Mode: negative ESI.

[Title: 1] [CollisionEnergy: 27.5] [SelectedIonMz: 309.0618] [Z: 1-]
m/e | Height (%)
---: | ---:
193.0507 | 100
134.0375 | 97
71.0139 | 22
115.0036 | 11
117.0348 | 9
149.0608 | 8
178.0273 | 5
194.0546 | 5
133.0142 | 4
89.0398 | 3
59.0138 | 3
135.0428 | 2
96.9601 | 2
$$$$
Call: Putatively feruloyl malate (C14H14O8, [M-H]-): COc1cc(C=CC(=O)OC(CC(=O)O)C(=O)O)ccc1O.
Peak assignments: 193.0507: C10H9O4- (*OC(=O)C=Cc1ccc(O)c(OC)c1); 149.0608: C9H9O2- (*C=Cc1ccc(O)c(OC)c1); 134.0375: C8H6O2-•; 133.0142: C4H5O5- (*OC(CC(=O)O)C(=O)O); 117.0348: C8H5O-; 115.0036: C4H3O4- (*C(CC(=O)O)C(=O)O); 89.0398: C7H5-; 71.0139: C3H3O2-

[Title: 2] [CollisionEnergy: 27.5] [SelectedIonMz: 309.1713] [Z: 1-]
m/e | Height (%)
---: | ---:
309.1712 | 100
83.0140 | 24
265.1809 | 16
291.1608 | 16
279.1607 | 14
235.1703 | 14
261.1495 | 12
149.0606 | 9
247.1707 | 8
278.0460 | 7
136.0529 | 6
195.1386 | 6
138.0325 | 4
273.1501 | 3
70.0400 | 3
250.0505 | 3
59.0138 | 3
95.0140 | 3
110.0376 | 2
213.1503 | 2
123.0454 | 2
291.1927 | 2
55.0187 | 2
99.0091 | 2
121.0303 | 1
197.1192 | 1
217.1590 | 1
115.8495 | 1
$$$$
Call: Likely formula C17H26O5 ([M-H]-, ion C17H25O5-).
Peak assignments: 309.1712: C17H25O5- precursor; 291.1608: C17H23O4- loss of H2O; 279.1607: C16H23O4- loss of CH2O; 273.1501: C17H21O3- loss of 2 H2O; 265.1809: C16H25O3- loss of CO2; 261.1495: C16H21O3- loss of CH4O2; 247.1707: C16H23O2- loss of CH2O3; 235.1703: C15H23O2- loss of C2H2O3; 213.1503: C12H21O3- loss of C5H4O2; 197.1192: C11H17O3-; 195.1386: C12H19O2-; 149.0606: C9H9O2-; 138.0325: C7H6O3-•; 136.0529: C8H8O2-•; 123.0454: C7H7O2-; 121.0303: C7H5O2-; 99.0091: C4H3O3-; 95.0140: C5H3O2-; 83.0140: C4H3O2-; 59.0138: C2H3O2-; 55.0187: C3H3O-

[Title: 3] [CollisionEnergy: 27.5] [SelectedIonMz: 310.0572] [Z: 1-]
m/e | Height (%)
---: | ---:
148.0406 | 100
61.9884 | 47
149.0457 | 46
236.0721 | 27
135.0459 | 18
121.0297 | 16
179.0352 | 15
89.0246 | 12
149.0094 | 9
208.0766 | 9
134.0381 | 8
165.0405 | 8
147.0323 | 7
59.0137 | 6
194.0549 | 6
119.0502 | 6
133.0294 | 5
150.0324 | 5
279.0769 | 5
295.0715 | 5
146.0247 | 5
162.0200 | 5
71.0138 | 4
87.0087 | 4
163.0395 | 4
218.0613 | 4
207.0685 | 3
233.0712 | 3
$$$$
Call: Ion formula probably C13H12NO8-.
Peak assignments: 179.0352: C9H7O4-; 149.0094: C4H5O6-; 148.0406: C8H6NO2-; 135.0459: C8H7O2-; 133.0294: C8H5O2-; 121.0297: C7H5O2-; 119.0502: C8H7O-; 89.0246: C3H5O3-; 87.0087: C3H3O3-; 71.0138: C3H3O2-; 59.0137: C2H3O2-

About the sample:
Species named by the depositors: Clematis chinensis
MS platform: Q Exactive
Title: Reference metabolome of Clematis chinensis, several tissues, redundant spectra removed
